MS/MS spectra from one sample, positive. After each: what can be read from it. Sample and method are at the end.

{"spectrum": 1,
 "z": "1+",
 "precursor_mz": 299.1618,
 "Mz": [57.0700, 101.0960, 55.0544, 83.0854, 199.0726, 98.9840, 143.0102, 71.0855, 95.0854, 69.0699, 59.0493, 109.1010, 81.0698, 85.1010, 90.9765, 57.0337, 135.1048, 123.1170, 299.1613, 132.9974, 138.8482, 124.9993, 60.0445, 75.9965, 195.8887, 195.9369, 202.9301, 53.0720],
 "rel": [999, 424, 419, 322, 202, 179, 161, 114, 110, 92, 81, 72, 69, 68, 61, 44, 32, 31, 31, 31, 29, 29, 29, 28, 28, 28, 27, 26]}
[M+H]+ of C12H27O6P. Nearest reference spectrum Bis(2-butoxyethyl) hydrogen phosphate, CCCCOCCOP(=O)(O)OCCOCCCC; the fit is partial, so an isomer is as likely. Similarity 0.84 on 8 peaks. Elutes at 742 s.

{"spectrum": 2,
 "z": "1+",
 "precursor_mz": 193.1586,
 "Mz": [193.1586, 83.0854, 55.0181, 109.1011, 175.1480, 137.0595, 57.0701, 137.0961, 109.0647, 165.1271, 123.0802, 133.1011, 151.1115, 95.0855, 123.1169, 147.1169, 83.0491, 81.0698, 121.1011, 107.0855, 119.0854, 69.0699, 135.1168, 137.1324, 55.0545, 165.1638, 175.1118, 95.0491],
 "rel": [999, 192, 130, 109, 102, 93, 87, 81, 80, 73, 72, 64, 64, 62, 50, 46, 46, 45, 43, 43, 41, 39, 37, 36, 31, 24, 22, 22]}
Composition C13H21O+; not identified further. Elutes at 764 s.

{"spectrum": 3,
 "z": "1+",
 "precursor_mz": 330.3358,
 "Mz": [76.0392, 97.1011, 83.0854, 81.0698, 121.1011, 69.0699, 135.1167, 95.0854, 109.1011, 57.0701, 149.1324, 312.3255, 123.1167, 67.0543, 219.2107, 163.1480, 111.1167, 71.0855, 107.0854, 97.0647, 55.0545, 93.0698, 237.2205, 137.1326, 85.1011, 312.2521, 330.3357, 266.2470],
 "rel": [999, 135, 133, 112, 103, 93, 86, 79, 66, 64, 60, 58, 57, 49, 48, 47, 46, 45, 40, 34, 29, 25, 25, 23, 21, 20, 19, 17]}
Composition C20H44NO2+; not identified further. Elutes at 730 s.

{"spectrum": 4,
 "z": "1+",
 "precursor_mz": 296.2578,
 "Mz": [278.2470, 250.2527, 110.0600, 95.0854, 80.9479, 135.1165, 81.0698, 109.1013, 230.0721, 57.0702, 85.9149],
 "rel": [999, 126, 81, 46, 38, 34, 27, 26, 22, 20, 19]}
C18H34NO2+; most likely C18H33NO2 as [M+H]+. No structure assigned. Elutes at 757 s.

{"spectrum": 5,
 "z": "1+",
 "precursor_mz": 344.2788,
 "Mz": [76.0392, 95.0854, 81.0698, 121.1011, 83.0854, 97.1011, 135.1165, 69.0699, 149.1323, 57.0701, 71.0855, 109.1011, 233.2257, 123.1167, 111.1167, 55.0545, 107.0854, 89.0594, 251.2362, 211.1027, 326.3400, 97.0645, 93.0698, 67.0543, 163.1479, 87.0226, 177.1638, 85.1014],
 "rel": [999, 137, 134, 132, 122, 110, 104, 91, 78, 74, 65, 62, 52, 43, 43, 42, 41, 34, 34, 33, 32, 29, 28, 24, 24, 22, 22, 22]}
Composition C19H38NO4+; not identified further. Class: Carboxylic acids and derivatives. Elutes at 765 s.

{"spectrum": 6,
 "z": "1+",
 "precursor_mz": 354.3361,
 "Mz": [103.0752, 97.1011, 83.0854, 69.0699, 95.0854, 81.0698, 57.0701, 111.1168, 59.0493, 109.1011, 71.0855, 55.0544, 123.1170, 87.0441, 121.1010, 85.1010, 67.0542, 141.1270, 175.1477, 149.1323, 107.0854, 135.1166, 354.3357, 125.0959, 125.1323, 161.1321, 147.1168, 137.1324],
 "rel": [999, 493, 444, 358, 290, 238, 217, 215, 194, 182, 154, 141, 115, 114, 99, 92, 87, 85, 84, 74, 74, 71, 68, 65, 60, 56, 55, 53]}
Composition C22H44NO2+; not identified further. Elutes at 747 s.

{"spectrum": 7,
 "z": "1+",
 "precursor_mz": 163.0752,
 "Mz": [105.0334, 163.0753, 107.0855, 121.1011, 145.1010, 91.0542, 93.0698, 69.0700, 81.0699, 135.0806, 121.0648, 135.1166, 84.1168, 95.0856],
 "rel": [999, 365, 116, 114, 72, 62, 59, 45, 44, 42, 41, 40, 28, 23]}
Composition C10H11O2+; not identified further. Elutes at 753 s.

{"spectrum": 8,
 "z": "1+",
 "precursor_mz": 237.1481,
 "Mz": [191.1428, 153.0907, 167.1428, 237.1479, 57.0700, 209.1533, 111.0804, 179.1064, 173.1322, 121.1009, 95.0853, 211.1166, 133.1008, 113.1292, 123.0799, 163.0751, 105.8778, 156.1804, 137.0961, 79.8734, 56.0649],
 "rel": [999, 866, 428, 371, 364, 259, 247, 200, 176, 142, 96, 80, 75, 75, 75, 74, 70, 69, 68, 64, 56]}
Fragments: 191.1428 C13H19O+, 153.0907 C9H13O2+. Composition C14H21O3+; not identified further. Elutes at 775 s.

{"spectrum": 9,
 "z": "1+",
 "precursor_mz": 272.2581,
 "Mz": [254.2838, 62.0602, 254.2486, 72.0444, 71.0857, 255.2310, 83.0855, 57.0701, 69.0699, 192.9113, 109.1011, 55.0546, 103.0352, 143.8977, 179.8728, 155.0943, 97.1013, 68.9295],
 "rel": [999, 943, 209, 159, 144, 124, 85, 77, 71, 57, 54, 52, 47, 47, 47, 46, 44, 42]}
[M+H]+ of NAE 14:0, C16H33NO2 (rule-based lipid annotation). Elutes at 733 s.

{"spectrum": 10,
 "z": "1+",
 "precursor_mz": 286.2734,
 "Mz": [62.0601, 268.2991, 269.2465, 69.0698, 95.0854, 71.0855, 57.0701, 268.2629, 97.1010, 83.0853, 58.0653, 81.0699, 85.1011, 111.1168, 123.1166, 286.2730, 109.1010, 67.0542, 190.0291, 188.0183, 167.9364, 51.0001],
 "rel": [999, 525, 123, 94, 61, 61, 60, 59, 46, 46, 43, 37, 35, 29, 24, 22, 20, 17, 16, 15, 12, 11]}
[M+H]+ of NAE 15:0, C17H35NO2 (rule-based lipid annotation). Elutes at 763 s.

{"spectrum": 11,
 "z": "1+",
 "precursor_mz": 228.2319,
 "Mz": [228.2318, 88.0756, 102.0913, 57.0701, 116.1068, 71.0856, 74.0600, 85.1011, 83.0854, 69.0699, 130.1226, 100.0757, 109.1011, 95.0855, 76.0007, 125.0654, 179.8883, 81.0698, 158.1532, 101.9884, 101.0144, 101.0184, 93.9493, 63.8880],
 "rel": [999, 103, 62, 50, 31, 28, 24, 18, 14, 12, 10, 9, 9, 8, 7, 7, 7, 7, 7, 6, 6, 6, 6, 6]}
[M+H]+ of C14H29NO: Tetradecanamide, CCCCCCCCCCCCCC(N)=O, or an isomer much like it. Class: Fatty Acyls. Elutes at 766 s.
Candidates for C14H29NO [M+H]+, with the chance of each: Tetradecanamide, CCCCCCCCCCCCCC(N)=O (0.91) | not listed (0.09)

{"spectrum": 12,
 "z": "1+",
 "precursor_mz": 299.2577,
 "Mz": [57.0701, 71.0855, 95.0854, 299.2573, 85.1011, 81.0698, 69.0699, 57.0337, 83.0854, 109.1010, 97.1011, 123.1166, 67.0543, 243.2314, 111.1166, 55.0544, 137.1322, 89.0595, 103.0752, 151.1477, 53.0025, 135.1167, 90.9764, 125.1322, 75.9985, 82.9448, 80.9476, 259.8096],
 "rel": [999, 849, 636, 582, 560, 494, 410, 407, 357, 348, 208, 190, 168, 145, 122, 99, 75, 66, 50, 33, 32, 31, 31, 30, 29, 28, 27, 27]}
Peaks explained: 95.0854 C7H11+, 71.0855 C5H11+, 57.0701 C4H9+. Composition C18H35O3+; not identified further. Class: Glycerolipids. Elutes at 754 s.

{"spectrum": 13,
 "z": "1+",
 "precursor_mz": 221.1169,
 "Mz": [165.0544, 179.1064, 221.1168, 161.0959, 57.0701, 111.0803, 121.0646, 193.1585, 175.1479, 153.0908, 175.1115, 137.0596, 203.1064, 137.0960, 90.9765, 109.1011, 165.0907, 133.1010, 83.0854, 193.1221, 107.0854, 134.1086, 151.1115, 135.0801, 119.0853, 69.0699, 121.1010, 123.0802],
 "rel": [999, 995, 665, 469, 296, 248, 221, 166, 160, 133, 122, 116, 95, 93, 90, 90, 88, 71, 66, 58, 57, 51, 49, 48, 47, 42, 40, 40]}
Assigned ions: 179.1064 C11H15O2+, 165.0544 C9H9O3+, 161.0959 C11H13O+, 121.0646 C8H9O+, 111.0803 C7H11O+, 57.0701 C4H9+. Composition C13H17O3+; not identified further. Elutes at 731 s.

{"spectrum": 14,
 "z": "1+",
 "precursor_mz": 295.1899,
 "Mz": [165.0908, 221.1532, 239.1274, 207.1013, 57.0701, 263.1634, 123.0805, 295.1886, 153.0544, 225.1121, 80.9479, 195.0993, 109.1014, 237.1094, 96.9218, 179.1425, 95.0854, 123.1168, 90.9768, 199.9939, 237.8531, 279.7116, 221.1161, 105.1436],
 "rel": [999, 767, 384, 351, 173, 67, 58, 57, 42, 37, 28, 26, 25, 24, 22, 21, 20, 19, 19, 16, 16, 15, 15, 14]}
Peaks explained: 239.1274 C13H19O4+, 221.1532 C14H21O2+, 207.1013 C12H15O3+, 165.0908 C10H13O2+. C17H27O4+; most likely C17H26O4 as [M+H]+. No structure assigned. Elutes at 738 s.

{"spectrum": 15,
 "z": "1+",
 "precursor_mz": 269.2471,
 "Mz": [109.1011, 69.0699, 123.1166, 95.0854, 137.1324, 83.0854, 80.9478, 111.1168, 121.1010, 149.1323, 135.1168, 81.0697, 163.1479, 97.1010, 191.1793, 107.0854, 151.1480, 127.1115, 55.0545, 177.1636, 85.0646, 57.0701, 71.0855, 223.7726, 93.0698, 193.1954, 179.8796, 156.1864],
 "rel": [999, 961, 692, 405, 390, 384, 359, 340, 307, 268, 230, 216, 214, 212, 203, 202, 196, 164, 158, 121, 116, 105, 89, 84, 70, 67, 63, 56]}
C17H33O2+; most likely C17H32O2 as [M+H]+. No structure assigned. Elutes at 753 s.
Candidates for C17H32O2 [M+H]+, with the chance of each: CC(O)CC1C(C)(O)CCC2C(C)(C)CCCC21C (0.16) | not listed (0.84)

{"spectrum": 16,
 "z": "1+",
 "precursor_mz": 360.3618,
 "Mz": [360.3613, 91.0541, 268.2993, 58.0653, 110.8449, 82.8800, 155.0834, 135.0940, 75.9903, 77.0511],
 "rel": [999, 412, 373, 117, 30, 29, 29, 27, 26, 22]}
Main product ions: 268.2993 C18H38N+, 91.0541 C7H7+, 58.0653 C3H8N+. [M]+ of C25H46N: Cetalkonium, CCCCCCCCCCCCCCCC[N+](C)(C)Cc1ccccc1, or an isomer much like it. Elutes at 738 s.
Candidates for C25H46N [M]+, with the chance of each: Cetalkonium, CCCCCCCCCCCCCCCC[N+](C)(C)Cc1ccccc1 (0.95) | not listed (0.05)

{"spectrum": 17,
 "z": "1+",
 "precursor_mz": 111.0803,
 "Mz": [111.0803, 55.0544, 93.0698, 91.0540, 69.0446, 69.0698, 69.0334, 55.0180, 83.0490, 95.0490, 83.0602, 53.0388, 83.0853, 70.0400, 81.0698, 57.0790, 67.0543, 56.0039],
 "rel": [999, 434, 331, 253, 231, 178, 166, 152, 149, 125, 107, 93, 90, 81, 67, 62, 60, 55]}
Fragment formulas: 93.0698 C7H9+, 83.0490 C5H7O+, 69.0698 C5H9+, 69.0334 C4H5O+, 55.0544 C4H7+, 55.0180 C3H3O+. Composition C7H11O+; not identified further. Elutes at 777 s.

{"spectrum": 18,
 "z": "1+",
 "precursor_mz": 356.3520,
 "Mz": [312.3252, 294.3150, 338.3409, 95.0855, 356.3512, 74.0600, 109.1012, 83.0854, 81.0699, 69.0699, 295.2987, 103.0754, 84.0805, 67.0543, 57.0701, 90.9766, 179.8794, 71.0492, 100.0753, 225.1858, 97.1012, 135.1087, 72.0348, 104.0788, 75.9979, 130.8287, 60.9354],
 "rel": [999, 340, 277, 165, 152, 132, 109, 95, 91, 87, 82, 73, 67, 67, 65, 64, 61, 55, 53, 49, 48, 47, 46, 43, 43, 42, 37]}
C22H46NO2+; most likely C22H45NO2 as [M+H]+. No structure assigned. Elutes at 732 s.

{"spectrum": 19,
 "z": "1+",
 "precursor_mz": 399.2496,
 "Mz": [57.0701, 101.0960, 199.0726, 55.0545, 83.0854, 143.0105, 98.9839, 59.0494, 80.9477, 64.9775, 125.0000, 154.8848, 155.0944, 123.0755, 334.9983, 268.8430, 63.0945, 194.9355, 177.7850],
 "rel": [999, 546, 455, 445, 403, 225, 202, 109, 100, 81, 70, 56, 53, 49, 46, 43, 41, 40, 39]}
Neutral formula C18H39O7P ([M+H]+); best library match Tri(butoxyethyl)phosphate, SMILES CCCCOCCOP(=O)(OCCOCCCC)OCCOCCCC. (Organic acids and derivatives > Organic phosphoric acids and derivatives). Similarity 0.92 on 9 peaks. Elutes at 740 s.

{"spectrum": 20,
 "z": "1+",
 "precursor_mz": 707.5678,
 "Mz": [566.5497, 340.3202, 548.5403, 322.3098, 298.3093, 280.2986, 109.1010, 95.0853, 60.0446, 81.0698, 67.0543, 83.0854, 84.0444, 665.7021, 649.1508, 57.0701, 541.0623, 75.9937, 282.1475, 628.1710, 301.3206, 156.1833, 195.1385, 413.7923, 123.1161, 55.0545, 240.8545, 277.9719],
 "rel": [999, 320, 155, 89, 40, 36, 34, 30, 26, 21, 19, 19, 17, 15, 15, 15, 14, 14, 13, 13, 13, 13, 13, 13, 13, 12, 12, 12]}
C38H80N2O7P+; most likely C38H79N2O7P as [M+H]+. No structure assigned. Elutes at 736 s.

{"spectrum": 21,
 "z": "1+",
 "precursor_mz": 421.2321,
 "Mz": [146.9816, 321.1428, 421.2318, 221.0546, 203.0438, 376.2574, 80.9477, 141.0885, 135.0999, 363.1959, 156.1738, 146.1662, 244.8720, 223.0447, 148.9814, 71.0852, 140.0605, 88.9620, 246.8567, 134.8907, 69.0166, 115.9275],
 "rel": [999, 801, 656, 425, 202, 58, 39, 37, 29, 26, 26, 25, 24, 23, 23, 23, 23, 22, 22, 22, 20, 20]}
Peaks explained: 321.1428 C12H27NaO6P+, 221.0546 C6H15NaO5P+, 146.9816 C2H5NaO4P+. C18H39NaO7P+; most likely C18H39O7P as [M+Na]+. No structure assigned. Class: Organic phosphoric acids and derivatives. Elutes at 741 s.
Candidates for C18H39O7P [M+Na]+, with the chance of each: Tri(butoxyethyl)phosphate, CCCCOCCOP(=O)(OCCOCCCC)OCCOCCCC (0.17) | not listed (0.83)

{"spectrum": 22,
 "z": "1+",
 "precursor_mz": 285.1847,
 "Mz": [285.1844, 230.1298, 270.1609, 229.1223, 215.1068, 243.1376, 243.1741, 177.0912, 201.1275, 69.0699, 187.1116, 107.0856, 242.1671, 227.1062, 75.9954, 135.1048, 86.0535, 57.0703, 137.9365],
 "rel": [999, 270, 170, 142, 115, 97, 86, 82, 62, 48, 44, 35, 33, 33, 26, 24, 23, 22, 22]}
Peaks explained: 229.1223 C15H17O2+, 215.1068 C14H15O2+. Composition C19H25O2+; not identified further. Elutes at 753 s.

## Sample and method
Organism or sample type: Bacteroides thetaiotaomicron
Genotype: wild type
Method: positive mode, data-dependent MS2
Strain: VPI-5482
Treatment: alkyne palmitic acid
Project: Labeled B. thetaiotaomicron sphingolipids and host systems
